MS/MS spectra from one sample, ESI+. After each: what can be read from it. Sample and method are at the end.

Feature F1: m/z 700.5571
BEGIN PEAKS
81.070 [7] = C6H9+
85.101 [19] = C6H13+
87.044 [10] = C4H7O2+
89.060 [100] = C4H9O2+
95.086 [7] = C7H11+
97.101 [10] = C7H13+
117.091 [8] = C6H13O2+
133.086 [50] = C6H13O3+
177.112 [22] = C8H17O4+
264.269 [15] = C18H34N+
END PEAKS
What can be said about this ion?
Likely formula C36H74O11 ([M+NH4]+, ion C36H78NO11+). Likely class: Organooxygen compounds. Eluted at 11.8 min.
Structure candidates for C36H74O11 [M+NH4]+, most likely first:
- 0.50 CCCCCCCCCCCCCCCCOCCOCCOCCOCCOCCOCCOCCOCCOCCOCCO
- 0.50 other

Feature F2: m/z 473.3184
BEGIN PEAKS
249.068 [25] = C13H14O3P+
305.130 [43] = C17H22O3P+
361.193 [100] = C21H30O3P+
417.256 [36] = C25H38O3P+ (loss of C4H8)
473.317 [10] = C29H46O3P+ precursor
END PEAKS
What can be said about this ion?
Likely formula C29H45O3P ([M+H]+, ion C29H46O3P+). Likely class: Benzene and substituted derivatives. Eluted at 11.9 min.
Structure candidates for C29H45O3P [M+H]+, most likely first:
- 0.25 CC(C)(C)c1ccc(OP(C)(=O)Oc2ccc(C(C)(C)C)cc2C(C)(C)C)c(C(C)(C)C)c1
- 0.14 bis(2,4-ditert-butylphenyl) methyl phosphite, COP(Oc1ccc(C(C)(C)C)cc1C(C)(C)C)Oc1ccc(C(C)(C)C)cc1C(C)(C)C
- 0.11 Cc1cc(C(C)(C)C)c(OP(O)Oc2ccc(C(C)(C)C)cc2C(C)(C)C)c(C(C)(C)C)c1
- 0.50 other

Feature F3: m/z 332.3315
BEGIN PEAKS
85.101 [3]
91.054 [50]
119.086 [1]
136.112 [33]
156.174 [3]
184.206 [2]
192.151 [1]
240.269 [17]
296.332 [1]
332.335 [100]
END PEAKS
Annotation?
No confident match or formula. Eluted at 11.9 min.

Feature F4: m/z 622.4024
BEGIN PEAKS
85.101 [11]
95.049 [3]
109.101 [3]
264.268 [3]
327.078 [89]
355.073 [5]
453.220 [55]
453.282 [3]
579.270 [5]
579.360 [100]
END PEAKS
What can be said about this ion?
Not annotated. Eluted at 11.9 min.

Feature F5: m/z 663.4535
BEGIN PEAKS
85.076 [15]
289.099 [6]
327.077 [7]
345.161 [13]
383.142 [16] = C22H24O4P+
439.204 [31] = C26H32O4P+
495.266 [73] = C30H40O4P+
551.329 [100] = C34H48O4P+
607.392 [65] = C38H56O4P+ (loss of C4H8)
663.454 [57] = C42H64O4P+ precursor
END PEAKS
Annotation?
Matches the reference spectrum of Tris(2,4-di-tert-butylphenyl)phosphate. Formula C42H63O4P, ion [M+H]+, structure CC(C)(C)c1ccc(OP(=O)(Oc2ccc(C(C)(C)C)cc2C(C)(C)C)Oc2ccc(C(C)(C)C)cc2C(C)(C)C)c(C(C)(C)C)c1. Belongs to Organic phosphoric acids and derivatives. Eluted at 12.1 min.

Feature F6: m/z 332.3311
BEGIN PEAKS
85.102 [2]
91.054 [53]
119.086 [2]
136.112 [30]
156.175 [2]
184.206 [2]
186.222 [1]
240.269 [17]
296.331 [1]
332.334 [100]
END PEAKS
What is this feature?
No confident match or formula. Eluted at 12.1 min.

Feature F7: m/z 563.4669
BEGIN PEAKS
111.044 [5] = C6H7O2+
153.055 [11] = C8H9O3+
181.050 [8] = C9H9O4+
181.122 [4] = C11H17O2+
191.107 [8] = C12H15O2+
209.117 [100] = C12H17O3+
219.102 [4] = C13H15O3+
237.112 [88] = C13H17O4+
293.175 [10] = C17H25O4+
507.404 [4] = C31H55O5+ (loss of C4H8)
END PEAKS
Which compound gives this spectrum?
Likely formula C35H62O5 ([M+H]+, ion C35H63O5+). Eluted at 12.1 min.

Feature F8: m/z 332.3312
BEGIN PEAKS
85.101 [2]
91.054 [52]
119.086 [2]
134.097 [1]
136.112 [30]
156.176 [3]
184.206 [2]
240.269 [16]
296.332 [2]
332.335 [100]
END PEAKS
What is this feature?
Unassigned. Eluted at 12.2 min.

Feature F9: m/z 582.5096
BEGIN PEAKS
133.101 [27] = C10H13+
155.070 [14] = C8H11O3+
165.128 [29] = C11H17O+
221.117 [15] = C13H17O3+
249.185 [32] = C16H25O2+
277.180 [36] = C17H25O3+
463.415 [32] = C30H55O3+
519.477 [100] = C34H63O3+ (loss of CH5NO2)
529.462 [28] = C35H61O3+ (loss of 2 H2O + NH3)
547.472 [30] = C35H63O4+ (loss of H2O + NH3)
END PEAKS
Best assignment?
Likely formula C35H64O5 ([M+NH4]+, ion C35H68NO5+). Eluted at 12.2 min.

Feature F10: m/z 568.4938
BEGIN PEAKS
81.070 [5] = C6H9+
83.086 [6] = C6H11+
90.055 [100] = C3H8NO2+
97.101 [7] = C7H13+
121.101 [5] = C9H13+
135.117 [6] = C10H15+
237.221 [12] = C16H29O+
266.248 [5] = C17H32NO+
326.269 [42] = C19H36NO3+
344.280 [16] = C19H38NO4+
END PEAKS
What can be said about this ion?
Ion formula C34H66NO5+; adduct and structure open. Likely class: Carboxylic acids and derivatives. Eluted at 12.2 min.

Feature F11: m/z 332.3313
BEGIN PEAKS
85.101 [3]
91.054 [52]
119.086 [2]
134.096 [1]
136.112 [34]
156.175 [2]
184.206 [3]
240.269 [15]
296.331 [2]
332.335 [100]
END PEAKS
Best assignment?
No annotation. Eluted at 12.3 min.

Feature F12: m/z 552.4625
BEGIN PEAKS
83.086 [7] = C6H11+
89.060 [6]
90.055 [100] = C3H8NO2+
97.101 [6] = C7H13+
121.101 [9] = C9H13+
135.117 [6] = C10H15+
237.222 [12] = C16H29O+
239.149 [6]
326.269 [38] = C19H36NO3+
344.280 [10] = C19H38NO4+
END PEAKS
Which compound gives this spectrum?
Ion formula C33H62NO5+; adduct and structure open. Likely class: Carboxylic acids and derivatives. Eluted at 12.3 min.

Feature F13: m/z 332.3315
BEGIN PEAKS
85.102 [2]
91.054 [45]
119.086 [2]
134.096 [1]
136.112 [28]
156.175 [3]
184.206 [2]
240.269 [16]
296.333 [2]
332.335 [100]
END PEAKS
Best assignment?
Unassigned. Eluted at 12.4 min.

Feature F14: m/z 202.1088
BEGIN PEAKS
79.029 [7] = C4H3N2+
93.045 [8] = C5H5N2+
120.056 [33] = C6H6N3+ (loss of C4H6N2)
121.064 [7]
134.071 [8] = C7H8N3+ (loss of C3H4N2)
138.066 [5]
161.082 [100] = C8H9N4+ (loss of C2H3N)
175.098 [4] = C9H11N4+ (loss of HCN)
179.093 [16]
202.109 [31] = C10H12N5+ precursor
END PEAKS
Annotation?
Ion formula C10H12N5+; adduct and structure open. Eluted at 12.4 min.

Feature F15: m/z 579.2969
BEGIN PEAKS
407.224 [10] = C27H27N4+
421.239 [14]
422.246 [9]
476.217 [5]
477.227 [7]
504.252 [5]
508.282 [5]
536.276 [4]
564.273 [83] = C34H36N4O4+•
579.297 [100] = C35H39N4O4+ precursor
END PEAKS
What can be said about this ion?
Likely formula C35H38N4O4 ([M+H]+, ion C35H39N4O4+). Likely class: Tetrapyrroles and derivatives. Eluted at 12.4 min.
Structure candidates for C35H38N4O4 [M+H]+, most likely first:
- 0.13 CCC1=C(C)C2=NC1=CC1=C(C)C3=C(O)CC(=C4NC(=C(C)C5=NC(=C2)C(C(C)=O)=C5C)C(C)C4CCC(=O)OC)C3=N1
- 0.06 CCC(O)=C1C2=NC(=C1C)C=C1NC(=C3CC(=O)C4=C(C)C(=CC5=NC(=C2)C(C)=C5CC)N=C34)C(CCC(=O)OC)C1C
- 0.81 other

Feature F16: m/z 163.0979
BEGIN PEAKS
81.045 [27] = C4H5N2+ (loss of C4H6N2)
82.053 [24]
95.060 [11] = C5H7N2+ (loss of C3H4N2)
97.076 [13] = C5H9N2+ (loss of C3H2N2)
121.076 [5] = C7H9N2+ (loss of CH2N2)
122.071 [100] = C6H8N3+ (loss of C2H3N)
123.079 [23] = C6H9N3+•
136.087 [37] = C7H10N3+ (loss of HCN)
140.082 [11]
163.098 [83] = C8H11N4+ precursor
END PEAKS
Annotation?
Ion formula C8H11N4+; adduct and structure open. Eluted at 12.5 min.

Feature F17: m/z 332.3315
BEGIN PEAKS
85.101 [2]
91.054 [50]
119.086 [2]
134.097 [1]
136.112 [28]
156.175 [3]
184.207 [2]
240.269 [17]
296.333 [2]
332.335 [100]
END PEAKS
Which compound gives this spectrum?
Unassigned. Eluted at 12.5 min.

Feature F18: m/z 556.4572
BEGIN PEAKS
76.040 [100] = C2H6NO2+
83.086 [12] = C6H11+
95.086 [12] = C7H11+
97.101 [10] = C7H13+
109.101 [14] = C8H13+
121.101 [11] = C9H13+
135.117 [14] = C10H15+
149.133 [15] = C11H17+
298.238 [90] = C17H32NO3+
316.249 [19] = C17H34NO4+
END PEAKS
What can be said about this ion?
Ion formula C32H62NO6+; adduct and structure open. Likely class: Carboxylic acids and derivatives. Eluted at 12.6 min.

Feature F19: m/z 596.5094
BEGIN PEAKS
85.101 [21] = C6H13+
89.060 [100]
97.101 [7] = C7H13+
111.117 [5] = C8H15+
133.086 [49]
177.112 [18]
277.180 [6] = C17H25O3+
327.202 [8] = C14H31O8+
519.478 [6]
579.484 [12] = C32H67O8+ (loss of NH3)
END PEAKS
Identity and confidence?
Likely formula C32H66O8 ([M+NH4]+, ion C32H70NO8+). Likely class: Organooxygen compounds. Eluted at 12.6 min.
Structure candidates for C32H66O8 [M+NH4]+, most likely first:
- 0.51 CCCCCCCCCCCCCCCCCCOCCOCCOCCOCCOCCOCCOCCO
- 0.49 other

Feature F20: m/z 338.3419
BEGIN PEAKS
81.070 [32] = C6H9+
83.086 [56] = C6H11+
95.086 [38] = C7H11+
97.101 [57] = C7H13+
109.101 [28] = C8H13+
111.117 [27] = C8H15+
135.117 [29] = C10H15+
303.305 [33] = C22H39+ (loss of H2O + NH3)
321.315 [43] = C22H41O+ (loss of NH3)
338.342 [100] = C22H44NO+ precursor
END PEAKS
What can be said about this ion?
Ion formula C22H44NO+; adduct and structure open. Likely class: Fatty Acyls. May be an in-source fragment. Eluted at 12.7 min.

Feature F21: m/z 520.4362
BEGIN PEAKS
85.101 [5] = C6H13+
107.049 [4]
135.044 [5] = C8H7O2+
149.060 [15] = C9H9O2+
177.055 [100] = C10H9O3+
195.065 [7] = C10H11O4+
205.123 [5] = C13H17O2+
213.076 [6]
233.118 [10] = C14H17O3+
264.269 [20] = C18H34N+
END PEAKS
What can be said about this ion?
Ion formula C32H58NO4+; adduct and structure open. Eluted at 12.7 min.

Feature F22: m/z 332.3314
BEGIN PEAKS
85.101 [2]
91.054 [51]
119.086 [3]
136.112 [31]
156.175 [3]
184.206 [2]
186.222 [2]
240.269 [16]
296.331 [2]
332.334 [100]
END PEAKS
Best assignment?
No confident match or formula. Eluted at 12.7 min.

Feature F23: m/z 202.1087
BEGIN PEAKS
79.029 [8] = C4H3N2+
93.045 [8] = C5H5N2+
120.056 [29] = C6H6N3+ (loss of C4H6N2)
121.064 [7]
134.072 [7] = C7H8N3+ (loss of C3H4N2)
138.066 [5]
161.082 [100] = C8H9N4+ (loss of C2H3N)
175.098 [5] = C9H11N4+ (loss of HCN)
179.093 [13]
202.109 [31] = C10H12N5+ precursor
END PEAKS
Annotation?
Ion formula C10H12N5+; adduct and structure open. Eluted at 12.8 min.

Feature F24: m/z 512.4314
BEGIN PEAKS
76.040 [95] = C2H6NO2+
81.070 [15] = C6H9+
83.086 [18] = C6H11+
95.086 [20] = C7H11+
109.101 [21] = C8H13+
121.101 [17] = C9H13+
135.117 [15] = C10H15+
223.206 [16] = C15H27O+
298.238 [100] = C17H32NO3+
316.248 [26] = C17H34NO4+
END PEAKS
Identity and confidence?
Ion formula C30H58NO5+; adduct and structure open. Likely class: Carboxylic acids and derivatives. Eluted at 12.8 min.

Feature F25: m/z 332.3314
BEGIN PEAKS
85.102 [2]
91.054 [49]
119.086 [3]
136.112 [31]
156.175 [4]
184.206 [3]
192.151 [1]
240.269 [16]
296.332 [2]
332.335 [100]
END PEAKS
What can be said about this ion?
Not annotated. Eluted at 12.8 min.

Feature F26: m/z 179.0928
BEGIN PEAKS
95.060 [20] = C5H7N2+ (loss of C3H4N2O)
96.056 [7] = C4H6N3+ (loss of C4H5NO)
97.076 [6] = C5H9N2+ (loss of C3H2N2O)
110.071 [6] = C5H8N3+ (loss of C3H3NO)
136.087 [5] = C7H10N3+ (loss of HNCO)
137.082 [100] = C6H9N4+ (loss of C2H2O)
138.066 [12] = C6H8N3O+ (loss of C2H3N)
138.103 [11]
162.103 [5]
179.093 [23] = C8H11N4O+ precursor
END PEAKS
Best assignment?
Ion formula C8H11N4O+; adduct and structure open. Eluted at 12.9 min.

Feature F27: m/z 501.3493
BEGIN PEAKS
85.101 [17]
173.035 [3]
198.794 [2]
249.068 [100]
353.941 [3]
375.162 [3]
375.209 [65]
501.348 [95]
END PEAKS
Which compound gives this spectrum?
Not annotated. Eluted at 12.9 min.

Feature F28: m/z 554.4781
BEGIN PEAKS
83.086 [6] = C6H11+
90.055 [100] = C3H8NO2+
95.086 [5] = C7H11+
97.101 [5] = C7H13+
109.101 [6] = C8H13+
121.101 [5] = C9H13+
135.117 [6] = C10H15+
252.232 [5] = C16H30NO+
312.254 [41] = C18H34NO3+
330.264 [16] = C18H36NO4+
END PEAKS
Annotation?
Ion formula C33H64NO5+; adduct and structure open. Likely class: Carboxylic acids and derivatives. Eluted at 12.9 min.

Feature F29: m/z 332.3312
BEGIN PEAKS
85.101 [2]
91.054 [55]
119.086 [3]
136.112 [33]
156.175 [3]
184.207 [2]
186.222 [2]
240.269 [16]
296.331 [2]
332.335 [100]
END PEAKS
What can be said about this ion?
No annotation. Eluted at 13.0 min.

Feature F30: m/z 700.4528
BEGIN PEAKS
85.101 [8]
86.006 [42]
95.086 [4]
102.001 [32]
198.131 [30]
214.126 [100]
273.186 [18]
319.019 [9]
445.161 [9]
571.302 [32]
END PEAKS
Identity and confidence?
Not annotated. Eluted at 13.0 min.

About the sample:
Source given for the study: environmental samples
Acquired on: Q Exactive
Material: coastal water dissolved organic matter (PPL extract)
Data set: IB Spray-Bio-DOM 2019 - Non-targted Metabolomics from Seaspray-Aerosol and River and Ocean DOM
